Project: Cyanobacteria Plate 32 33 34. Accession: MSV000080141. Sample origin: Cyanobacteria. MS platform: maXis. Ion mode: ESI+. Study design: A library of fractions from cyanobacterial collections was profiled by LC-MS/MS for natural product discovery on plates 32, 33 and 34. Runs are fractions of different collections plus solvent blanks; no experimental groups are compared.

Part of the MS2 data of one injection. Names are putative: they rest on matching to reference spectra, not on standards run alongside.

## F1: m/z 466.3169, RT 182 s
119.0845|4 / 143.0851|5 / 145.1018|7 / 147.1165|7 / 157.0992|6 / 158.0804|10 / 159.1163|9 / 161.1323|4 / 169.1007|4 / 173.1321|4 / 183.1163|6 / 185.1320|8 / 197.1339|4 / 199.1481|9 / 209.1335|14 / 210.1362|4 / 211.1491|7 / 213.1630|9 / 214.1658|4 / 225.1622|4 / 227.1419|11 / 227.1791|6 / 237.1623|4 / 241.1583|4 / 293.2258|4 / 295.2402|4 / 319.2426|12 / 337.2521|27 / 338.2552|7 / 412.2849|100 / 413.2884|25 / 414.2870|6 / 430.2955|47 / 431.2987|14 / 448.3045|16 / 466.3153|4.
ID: [M+H]+, C26H43NO6, CC(CCC(O)=NCC(=O)O)C1CCC2C3C(O)CC4CC(O)CCC4(C)C3CC(O)C12C, glycocholic acid [level 2] Isomers are not excluded.
Peak formulas, by exact mass: 158.0804 C7H12NO3+ (piece *C(C)CCC(O)=NCC(=O)O) | 159.1163 C12H15+ | 169.1007 C13H13+ | 173.1321 C13H17+ | 183.1163 C14H15+ | 185.1320 C14H17+ | 199.1481 C15H19+ | 209.1335 C16H17+ | 211.1491 C16H19+ | 213.1630 C16H21+ | 225.1622 C17H21+ | 227.1419 C16H19O+ | 227.1791 C17H23+ | 241.1583 C17H21O+ | 319.2426 C24H31+ | 337.2521 C24H33O+ | 412.2849 C26H38NO3+ (3 H2O lost) | 430.2955 C26H40NO4+ (2 H2O lost) | 448.3045 C26H42NO5+ (H2O lost) | 466.3153 precursor

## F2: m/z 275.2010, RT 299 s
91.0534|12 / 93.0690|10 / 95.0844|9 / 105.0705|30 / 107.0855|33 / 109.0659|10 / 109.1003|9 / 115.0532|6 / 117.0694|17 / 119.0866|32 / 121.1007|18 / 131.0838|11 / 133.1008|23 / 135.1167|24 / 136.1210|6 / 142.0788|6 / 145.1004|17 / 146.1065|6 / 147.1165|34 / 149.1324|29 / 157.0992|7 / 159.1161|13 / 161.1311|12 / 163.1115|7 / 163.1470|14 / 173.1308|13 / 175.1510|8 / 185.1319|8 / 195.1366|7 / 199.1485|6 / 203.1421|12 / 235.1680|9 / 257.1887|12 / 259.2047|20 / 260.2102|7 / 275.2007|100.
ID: Composition C18H27O2+; not identified further. Confidence 1.00.
Peak formulas, by exact mass: 91.0534 C7H7+ | 93.0690 C7H9+ | 95.0844 C7H11+ | 105.0705 C8H9+ | 107.0855 C8H11+ | 109.1003 C8H13+ | 115.0532 C9H7+ | 117.0694 C9H9+ | 119.0866 C9H11+ | 121.1007 C9H13+ | 133.1008 C10H13+ | 135.1167 C10H15+ | 145.1004 C11H13+ | 147.1165 C11H15+ | 149.1324 C11H17+ | 159.1161 C12H15+ | 163.1115 C11H15O+ | 163.1470 C12H19+ | 185.1319 C14H17+ (C4H10O2 lost) | 195.1366 C12H19O2+ (C6H8 lost) | 199.1485 C15H19+ (C3H8O2 lost) | 203.1421 C14H19O+ (C4H8O lost) | 235.1680 C15H23O2+ (C3H4 lost) | 257.1887 C18H25O+ (H2O lost) | 275.2007 precursor

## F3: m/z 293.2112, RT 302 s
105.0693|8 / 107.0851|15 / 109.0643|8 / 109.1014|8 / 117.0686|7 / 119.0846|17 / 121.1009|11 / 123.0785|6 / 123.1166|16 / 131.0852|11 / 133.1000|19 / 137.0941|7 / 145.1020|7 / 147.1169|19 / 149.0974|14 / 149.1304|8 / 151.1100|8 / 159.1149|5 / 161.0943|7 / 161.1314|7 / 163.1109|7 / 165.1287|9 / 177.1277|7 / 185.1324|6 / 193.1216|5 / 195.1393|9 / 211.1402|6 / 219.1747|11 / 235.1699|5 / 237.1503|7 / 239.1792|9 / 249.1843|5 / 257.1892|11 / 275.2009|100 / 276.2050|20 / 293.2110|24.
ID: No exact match. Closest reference: FA 18:3 ([M+H-H2O]+ 261.2213), shifted by +31.9898 (+O2). That gives C18H29O3+. Treat the relationship as a lead only.
Peak formulas, by exact mass: 105.0693 C8H9+ | 107.0851 C8H11+ | 109.0643 C7H9O+ | 109.1014 C8H13+ | 119.0846 C9H11+ | 121.1009 C9H13+ | 123.1166 C9H15+ | 131.0852 C10H11+ | 133.1000 C10H13+ | 145.1020 C11H13+ | 147.1169 C11H15+ | 161.1314 C12H17+ | 163.1109 C11H15O+ | 177.1277 C12H17O+ | 193.1216 C12H17O2+ | 235.1699 C15H23O2+ (C3H6O lost) | 249.1843 C16H25O2+ (C2H4O lost) | 275.2009 C18H27O2+ (H2O lost) | 293.2110 precursor

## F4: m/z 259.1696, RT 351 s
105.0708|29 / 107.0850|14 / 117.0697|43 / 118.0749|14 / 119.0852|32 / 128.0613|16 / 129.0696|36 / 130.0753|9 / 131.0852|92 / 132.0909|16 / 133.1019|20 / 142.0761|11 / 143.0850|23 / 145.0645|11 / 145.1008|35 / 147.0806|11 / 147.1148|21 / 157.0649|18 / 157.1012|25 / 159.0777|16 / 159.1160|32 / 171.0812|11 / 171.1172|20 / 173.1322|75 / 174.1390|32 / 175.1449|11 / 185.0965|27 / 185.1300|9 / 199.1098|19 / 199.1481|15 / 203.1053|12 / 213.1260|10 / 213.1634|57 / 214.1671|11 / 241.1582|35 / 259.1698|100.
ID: Composition C17H23O2+; not identified further. Confidence 1.00.
Peak formulas, by exact mass: 105.0708 C8H9+ | 107.0850 C8H11+ | 117.0697 C9H9+ | 119.0852 C9H11+ | 128.0613 C10H8+• | 129.0696 C10H9+ | 131.0852 C10H11+ | 133.1019 C10H13+ | 143.0850 C11H11+ | 145.0645 C10H9O+ | 145.1008 C11H13+ | 147.0806 C10H11O+ | 157.0649 C11H9O+ | 157.1012 C12H13+ | 159.1160 C12H15+ | 171.0812 C12H11O+ (C5H12O lost) | 171.1172 C13H15+ (C4H8O2 lost) | 173.1322 C13H17+ (C4H6O2 lost) | 174.1390 C13H18+• | 185.0965 C13H13O+ (C4H10O lost) | 199.1481 C15H19+ (C2H4O2 lost) | 203.1053 C13H15O2+ (C4H8 lost) | 213.1260 C15H17O+ (C2H6O lost) | 213.1634 C16H21+ (CH2O2 lost) | 241.1582 C17H21O+ (H2O lost) | 259.1698 precursor

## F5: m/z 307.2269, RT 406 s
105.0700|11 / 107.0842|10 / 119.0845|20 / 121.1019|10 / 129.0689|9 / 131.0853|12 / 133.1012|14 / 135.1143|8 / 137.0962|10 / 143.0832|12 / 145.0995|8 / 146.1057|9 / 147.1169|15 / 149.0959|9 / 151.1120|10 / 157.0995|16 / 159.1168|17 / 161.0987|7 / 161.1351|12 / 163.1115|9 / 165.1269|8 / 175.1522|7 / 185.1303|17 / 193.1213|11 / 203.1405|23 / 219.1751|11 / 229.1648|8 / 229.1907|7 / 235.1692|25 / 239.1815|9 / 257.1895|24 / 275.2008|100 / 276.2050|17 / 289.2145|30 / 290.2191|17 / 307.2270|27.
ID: Composition C19H31O3+; not identified further. Confidence 1.00.
Peak formulas, by exact mass: 105.0700 C8H9+ | 119.0845 C9H11+ | 121.1019 C9H13+ | 129.0689 C10H9+ | 131.0853 C10H11+ | 133.1012 C10H13+ | 137.0962 C9H13O+ | 147.1169 C11H15+ | 149.0959 C10H13O+ | 151.1120 C10H15O+ | 159.1168 C12H15+ | 163.1115 C11H15O+ | 165.1269 C11H17O+ | 193.1213 C12H17O2+ | 219.1751 C15H23O+ (C4H8O2 lost) | 235.1692 C15H23O2+ (C4H8O lost) | 257.1895 C18H25O+ (CH6O2 lost) | 275.2008 C18H27O2+ (CH4O lost) | 289.2145 C19H29O2+ (H2O lost) | 307.2270 precursor
